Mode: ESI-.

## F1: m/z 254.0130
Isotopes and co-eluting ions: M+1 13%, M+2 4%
  56.0332   53
  79.9571   98
  90.0346   999 "C6H4N-"
  96.9599   298 "HO4S-"
  116.0859   56
  122.0067   67 "C6H4NS-"
  134.0927   52
  150.0016   515 "C7H4NOS-"
  177.9964   209
  193.9915   878
  221.9865   127
Result: The ion is C10H8NO5S-. Retention time: 8.3 min. Energy setting: 35.

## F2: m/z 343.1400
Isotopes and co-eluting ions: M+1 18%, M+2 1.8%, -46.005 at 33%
  59.0136   289 "C2H3O2-"
  71.0135   246 "C3H3O2-"
  73.0292   146 "C3H5O2-"
  85.0292   107 "C4H5O2-"
  89.0243   62 "C3H5O3-"
  97.0291   49
  101.0241   496 "C4H5O3-"
  113.0241   95 "C5H5O3-"
  131.0350   70 "C5H7O4-"
  163.0609   999 "C6H11O5-"
  297.1343   536 "C15H21O6- loss of CH2O2"
Result: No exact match. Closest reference: 2-Phenylethyl D-rutinoside, CC1OC(OCC2OC(OCCc3ccccc3)C(O)C(O)C2O)C(O)C(O)C1O ([M+HCOO]- 475.1821), shifted by -132.0423 (-C5H8O4). Formula C15H22O6, [M+HCOO]-. The scaffold is a hypothesis. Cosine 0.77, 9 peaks. Retention time: 8.3 min. Energy setting: 35.

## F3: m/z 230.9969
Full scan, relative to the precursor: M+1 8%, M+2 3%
  79.9571   69
  92.0265   242 "C6H4O-•"
  96.9598   53 "HO4S-"
  136.0163   168 "C7H4O3-•"
  140.9601   86
  151.0397   999 "C8H7O3- loss of SO3"
  156.9551   106
  171.1023   50
  184.9502   129
  230.9970   70 "C8H7O6S- precursor"
Result: Ion C8H7O6S-, likely [M-H]- of C8H8O6S; structure open. Retention time: 8.3 min. Energy setting: 35.
Possible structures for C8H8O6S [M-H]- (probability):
- methyl-4-hydroxybenzoate O-sulfate, COC(=O)c1ccc(OS(=O)(=O)O)cc1, p=0.27
- Vanillin-4-sulfate, COc1cc(C=O)ccc1OS(=O)(=O)O, p=0.04
- COC(=O)c1cccc(OS(=O)(=O)O)c1 (in silico), p=0.04
- other, p=0.65

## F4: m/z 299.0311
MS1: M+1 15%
  96.1282   55
  125.0763   64
  151.0392   52
  155.8432   61
  179.1615   59
  181.0414   65
  199.0512   229 "C11H7N2O2- loss of C3O4"
  209.0356   274
  210.0436   159
  211.0509   346 "C12H7N2O2- loss of C2O4"
  212.8045   57
  223.0422   68
  237.0303   999
  255.0411   233 "C13H7N2O4- loss of CO2"
Result: Ion C14H7N2O6-, likely [M-H]- of C14H8N2O6; structure open. Class: Diazanaphthalenes. Retention time: 8.4 min. Energy setting: 35.
Possible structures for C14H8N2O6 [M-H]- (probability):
- Cinnabarinic acid, Nc1c(C(=O)O)c2nc3c(C(=O)O)cccc3oc-2cc1=O, p=0.50
- other, p=0.50

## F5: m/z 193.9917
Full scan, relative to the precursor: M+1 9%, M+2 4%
  56.9801   133 "C2HS-"
  90.0346   900 "C6H4N-"
  122.0066   154 "C6H4NS- loss of C2O3"
  150.0016   999 "C7H4NOS- loss of CO2"
  193.9914   228 "C8H4NO3S- precursor"
Result: Ion C8H4NO3S-, likely [M-H]- of C8H5NO3S; structure open. Retention time: 8.4 min. Energy setting: 35.

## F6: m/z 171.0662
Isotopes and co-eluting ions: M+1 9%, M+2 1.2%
  79.9571   219
  80.0169   48
  94.8860   58
  96.9930   65 "C4HO3- loss of C4H10O"
  127.0762   999 "C7H11O2- loss of CO2"
  171.0659   88 "C8H11O4- precursor"
Result: Ion C8H11O4-, likely [M-H]- of C8H12O4; structure open. Retention time: 8.4 min. Energy setting: 35.
Possible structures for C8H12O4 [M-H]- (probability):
- 1,4-Cyclohexanedicarboxylic acid, O=C(O)C1CCC(C(=O)O)CC1, p=0.10
- other, p=0.90

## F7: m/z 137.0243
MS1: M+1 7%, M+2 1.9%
  65.0394   43 "C5H5- loss of C2O3"
  93.0343   999 "C6H5O- loss of CO2"
  137.0240   114 "C7H5O3- precursor"
Result: Ion C7H5O3-, likely [M-H]- of C7H6O3; structure open. Retention time: 8.4 min. Energy setting: 35.
Possible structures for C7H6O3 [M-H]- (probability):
- Salicylic acid, O=C(O)c1ccccc1O, p=0.41
- 4-Hydroxybenzoic acid, O=C(O)c1ccc(O)cc1, p=0.09
- 3-(furan-3-yl)prop-2-enoic acid, O=C(O)C=Cc1ccoc1, p=0.03
- other, p=0.47

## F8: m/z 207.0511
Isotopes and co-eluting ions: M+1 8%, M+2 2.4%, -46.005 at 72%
  59.0135   414 "C2H3O2-"
  64.0092   43
  71.0136   132 "C3H3O2-"
  73.0292   999 "C3H5O2-"
  75.0030   68
  75.0085   166 "C2H3O3-"
  79.9571   129
  83.0135   43 "C4H3O2-"
  85.0295   47 "C4H5O2-"
  87.0084   51 "C3H3O3-"
  89.0242   48 "C3H5O3-"
  101.0240   244 "C4H5O3-"
  118.9927   64
  131.0350   45 "C5H7O4- loss of C2H4O3"
  133.0502   59 "C5H9O4- loss of C2H2O3"
  135.0297   303 "C4H7O5- loss of C3H4O2"
  143.0501   96
  161.0453   687 "C6H9O5- loss of CH2O2"
  162.9826   96
Result: The ion is C7H11O7-. Retention time: 8.4 min. Energy setting: 35.

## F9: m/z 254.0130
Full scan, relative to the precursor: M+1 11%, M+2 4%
  90.0346   999 "C6H4N-"
  96.9598   269 "HO4S-"
  122.0070   112 "C6H4NS-"
  150.0016   447 "C7H4NOS-"
  158.2073   61
  172.8193   59
  177.9965   250
  193.9915   817
  210.8296   52
  221.9871   118
  223.7984   70
Result: The ion is C10H8NO5S-. Retention time: 8.4 min. Energy setting: 35.

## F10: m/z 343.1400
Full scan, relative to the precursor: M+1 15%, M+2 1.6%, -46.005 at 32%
  59.0135   324 "C2H3O2-"
  71.0136   444 "C3H3O2-"
  73.0292   179 "C3H5O2-"
  85.0292   231 "C4H5O2-"
  89.0242   71 "C3H5O3-"
  97.0292   42
  101.0241   820 "C4H5O3-"
  113.0240   116 "C5H5O3-"
  131.0347   66 "C5H7O4-"
  145.0503   46 "C6H9O4-"
  163.0609   876 "C6H11O5-"
  297.1341   999 "C15H21O6- loss of CH2O2"
Result: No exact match. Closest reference: 2-Phenylethyl D-rutinoside, CC1OC(OCC2OC(OCCc3ccccc3)C(O)C(O)C2O)C(O)C(O)C1O ([M+HCOO]- 475.1821), shifted by -132.0423 (-C5H8O4). That gives C15H22O6 ([M+HCOO]-). The link is tentative. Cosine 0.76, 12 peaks. Retention time: 8.4 min. Energy setting: 35.

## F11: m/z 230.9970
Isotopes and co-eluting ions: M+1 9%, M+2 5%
  79.9571   46
  92.0265   237 "C6H4O-•"
  96.9598   78 "HO4S-"
  136.0163   170 "C7H4O3-•"
  140.9602   76
  151.0397   999 "C8H7O3- loss of SO3"
  156.9551   75
  184.9499   137
  230.9967   89 "C8H7O6S- precursor"
Result: Ion C8H7O6S-, likely [M-H]- of C8H8O6S; structure open. Retention time: 8.4 min. Energy setting: 35.
Possible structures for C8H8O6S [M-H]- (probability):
- methyl-4-hydroxybenzoate O-sulfate, COC(=O)c1ccc(OS(=O)(=O)O)cc1, p=0.27
- Vanillin-4-sulfate, COc1cc(C=O)ccc1OS(=O)(=O)O, p=0.04
- COC(=O)c1cccc(OS(=O)(=O)O)c1 (in silico), p=0.04
- other, p=0.65

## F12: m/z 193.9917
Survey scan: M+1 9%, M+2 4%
  56.9801   128 "C2HS-"
  90.0346   954 "C6H4N-"
  122.0067   143 "C6H4NS- loss of C2O3"
  150.0016   999 "C7H4NOS- loss of CO2"
  193.9915   277 "C8H4NO3S- precursor"
Result: Ion C8H4NO3S-, likely [M-H]- of C8H5NO3S; structure open. Retention time: 8.5 min. Energy setting: 35.

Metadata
Source: Homo sapiens
Instrument: Thermo Fusion Tribrid Orbitrap
Study design: The study examines how faecal microbiota transplantation combined with an anti-inflammatory diet changes the mucosal metabolome in ulcerative colitis. Recto-sigmoidal biopsies were taken from non-IBD controls and from patients before and after 7 weekly FMT-AID sessions.
This injection: treatment: before FMT-AID; clinical group: ulcerative colitis; material: colon biopsy; factor: Pre-FMT; chromatography: Reversed phase; ACQUITY UPLC CSH C18 (100 x 1 mm, 1.7 um)
Title: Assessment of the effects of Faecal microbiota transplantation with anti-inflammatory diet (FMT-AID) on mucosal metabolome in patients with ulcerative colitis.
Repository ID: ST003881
